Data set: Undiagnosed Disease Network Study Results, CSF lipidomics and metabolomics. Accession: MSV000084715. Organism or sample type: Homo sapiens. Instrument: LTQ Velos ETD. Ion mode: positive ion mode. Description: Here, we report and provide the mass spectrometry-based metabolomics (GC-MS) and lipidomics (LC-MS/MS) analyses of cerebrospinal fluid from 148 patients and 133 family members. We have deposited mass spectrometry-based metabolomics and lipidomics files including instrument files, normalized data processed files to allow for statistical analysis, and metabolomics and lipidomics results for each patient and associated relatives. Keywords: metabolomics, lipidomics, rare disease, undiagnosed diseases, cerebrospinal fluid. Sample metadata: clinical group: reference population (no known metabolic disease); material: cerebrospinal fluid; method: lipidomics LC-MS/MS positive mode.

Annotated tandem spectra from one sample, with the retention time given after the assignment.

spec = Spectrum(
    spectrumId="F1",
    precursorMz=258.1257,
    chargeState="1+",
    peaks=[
    (168.058, 100, "C9H11ClN+ (loss of C4H10O2)"),
    (186.068, 21, "C9H13ClNO+ (loss of C4H8O)"),
    (240.115, 13, "C13H19ClNO+ (loss of H2O)"),
    (258.126, 66, "C13H21ClNO2+ (precursor)")
]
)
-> Likely formula C13H20ClNO2 ([M+H]+, ion C13H21ClNO2+). Class: Benzene and substituted derivatives. Estimated probability 0.97. Retention time: 3.2 min.
Structure candidates for C13H20ClNO2 [M+H]+, most likely first: CC(NC(C)(C)CO)C(O)c1ccc(Cl)cc1 0.15; CC(NC(C)(C)CO)C(O)c1cccc(Cl)c1 0.13; none of these 0.72

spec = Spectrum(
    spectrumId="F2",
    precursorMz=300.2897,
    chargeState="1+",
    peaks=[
    (95.085, 12, "C7H11+"),
    (97.101, 3, "C7H13+"),
    (109.101, 9, "C8H13+"),
    (111.117, 1, "C8H15+"),
    (123.117, 5, "C9H15+"),
    (137.133, 3, "C10H17+"),
    (221.227, 2),
    (239.237, 10, "C16H31O+ (loss of C2H7NO)"),
    (282.280, 26, "C18H36NO+ (loss of H2O)"),
    (283.264, 97, "C18H35O2+ (loss of NH3)"),
    (300.290, 100, "C18H38NO2+ (precursor)")
]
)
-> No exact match. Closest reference: Myristoyl Ethanolamide, CCCCCCCCCCCCCC(=O)NCCO ([M+H]+ 272.2584), shifted by +28.0313 (+C2H4). 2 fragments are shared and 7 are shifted. Likely C18H37NO2, observed as [M+H]+. Reads as C2H4 more (chain two carbons longer, or two methyls). The formula is firmer than the structure. Retention time: 8.8 min.

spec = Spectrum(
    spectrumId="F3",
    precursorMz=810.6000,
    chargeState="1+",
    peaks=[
    (125.000, 2),
    (146.982, 11),
    (147.985, 1),
    (184.073, 100, "C5H15NO4P+"),
    (185.077, 6),
    (604.539, 1),
    (605.542, 5),
    (625.518, 2),
    (626.520, 5),
    (627.524, 16),
    (750.511, 2),
    (751.516, 11),
    (810.592, 9, "C46H85NO8P+ (precursor)")
]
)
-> Likely formula C46H84NO8P ([M+H]+, ion C46H85NO8P+). Class: Glycerophospholipids. Estimated probability 0.99. Retention time: 20.8 min.

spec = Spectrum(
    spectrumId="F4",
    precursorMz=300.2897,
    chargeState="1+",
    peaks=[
    (95.085, 8, "C7H11+"),
    (97.101, 5, "C7H13+"),
    (109.101, 6, "C8H13+"),
    (111.117, 5, "C8H15+"),
    (123.117, 7, "C9H15+"),
    (137.132, 4, "C10H17+"),
    (193.194, 4),
    (211.206, 46, "C14H27O+ (loss of C4H11NO)"),
    (244.227, 100, "C14H30NO2+ (loss of C4H8)")
]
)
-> Likely formula C18H37NO2 ([M+H]+, ion C18H38NO2+). Estimated probability 0.94. Retention time: 12.3 min.
Structure candidates for C18H37NO2 [M+H]+, most likely first: CCCCCCCCCCCCCC(=O)OCC(C)(C)N (in silico) 0.18; none of these 0.82

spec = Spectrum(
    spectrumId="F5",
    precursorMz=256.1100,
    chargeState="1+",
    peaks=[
    (116.093, 2),
    (131.073, 2),
    (139.031, 1, "C8H8Cl+"),
    (166.042, 14, "C9H9ClN+ (loss of C4H10O2)"),
    (167.026, 6, "C9H8ClO+ (loss of C4H11NO)"),
    (167.050, 2),
    (184.053, 53, "C9H11ClNO+ (loss of C4H8O)"),
    (238.100, 100, "C13H17ClNO+ (loss of H2O)"),
    (256.110, 22, "C13H19ClNO2+ (precursor)")
]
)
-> Radafaxine, C13H18ClNO2, [M+H]+, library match (level 2). SMILES CC1NC(C)(C)COC1(O)c1cccc(Cl)c1 The spectrum does not separate it from hydroxybupropion (CC(NC(C)(C)CO)C(=O)c1cccc(Cl)c1). Belongs to Oxazinanes. Retention time: 3.4 min.

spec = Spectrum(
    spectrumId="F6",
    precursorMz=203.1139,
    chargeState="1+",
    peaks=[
    (99.055, 100, "C4H7N2O+"),
    (99.092, 2),
    (100.075, 5, "C5H10NO+"),
    (101.071, 4, "C4H9N2O+"),
    (125.071, 1),
    (131.056, 2),
    (143.082, 93, "C6H11N2O2+ (loss of CH4N2O)"),
    (167.054, 5),
    (171.062, 2),
    (186.087, 2),
    (203.115, 18, "C7H15N4O3+ (precursor)")
]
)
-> The ion is C7H15N4O3+. Estimated probability 0.98. Retention time: 2.4 min.

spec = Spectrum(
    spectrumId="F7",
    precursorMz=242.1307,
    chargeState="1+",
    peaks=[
    (168.058, 100, "C9H11ClN+ (loss of C4H10O)"),
    (186.068, 40, "C9H13ClNO+ (*NC(C)C(O)c1cccc(Cl)c1)"),
    (242.131, 32, "C13H21ClNO+ (precursor)")
]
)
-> C13H20ClNO, seen as [M+H]+; assigned to threo-Dihydrobupropion, CC(NC(C)(C)C)C(O)c1cccc(Cl)c1. Class: Benzene and substituted derivatives. Estimated probability 0.97. Retention time: 3.4 min.
Structure candidates for C13H20ClNO [M+H]+, most likely first: threo-Dihydrobupropion, CC(NC(C)(C)C)C(O)c1cccc(Cl)c1 0.97; none of these 0.03

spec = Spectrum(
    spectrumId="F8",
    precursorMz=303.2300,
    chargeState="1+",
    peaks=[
    (107.085, 1, "C8H11+"),
    (109.101, 1, "C8H13+"),
    (113.096, 2, "C7H13O+"),
    (123.117, 1, "C9H15+"),
    (127.112, 1, "C8H15O+"),
    (137.132, 1, "C10H17+"),
    (149.132, 1, "C11H17+"),
    (163.112, 1, "C11H15O+"),
    (173.132, 1, "C13H17+"),
    (187.148, 1, "C14H19+"),
    (189.164, 1, "C14H21+"),
    (193.121, 1, "C12H17O2+"),
    (201.164, 1, "C15H21+"),
    (215.180, 2, "C16H23+ (loss of C4H8O2)"),
    (217.158, 1, "C15H21O+ (loss of C5H10O)"),
    (227.180, 1, "C17H23+ (loss of C3H8O2)"),
    (233.154, 1, "C15H21O2+ (loss of C5H10)"),
    (243.174, 1, "C17H23O+ (loss of C3H8O)"),
    (243.212, 2, "C18H27+ (loss of C2H4O2)"),
    (245.190, 5, "C17H25O+ (loss of C3H6O)"),
    (247.169, 2, "C16H23O2+ (loss of C4H8)"),
    (257.227, 6, "C19H29+ (loss of CH2O2)"),
    (261.185, 1, "C17H25O2+ (loss of C3H6)"),
    (267.211, 2, "C20H27+ (loss of 2 H2O)"),
    (271.133, 1),
    (275.237, 10, "C19H31O+ (loss of CO)"),
    (285.222, 14, "C20H29O+ (loss of H2O)"),
    (303.232, 100, "C20H31O2+ (precursor)")
]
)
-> Ion formula probably C20H31O2+. Estimated probability 0.80. Retention time: 7.1 min.

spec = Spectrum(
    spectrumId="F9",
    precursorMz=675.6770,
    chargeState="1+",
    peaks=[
    (95.085, 15, "C7H11+"),
    (97.101, 18, "C7H13+"),
    (114.091, 12, "C6H12NO+"),
    (121.101, 6, "C9H13+"),
    (123.117, 11, "C9H15+"),
    (128.107, 13, "C7H14NO+"),
    (135.117, 12, "C10H15+"),
    (149.133, 11, "C11H17+"),
    (154.968, 5),
    (167.143, 7, "C11H19O+"),
    (184.074, 24),
    (185.077, 13),
    (196.060, 6),
    (303.305, 41, "C22H39+"),
    (321.315, 44, "C22H41O+"),
    (334.297, 6),
    (338.342, 100, "C22H44NO+"),
    (404.135, 7),
    (469.254, 6),
    (559.459, 7),
    (643.076, 6)
]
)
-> The ion is C44H87N2O2+. Estimated probability 0.98. Retention time: 13.8 min.
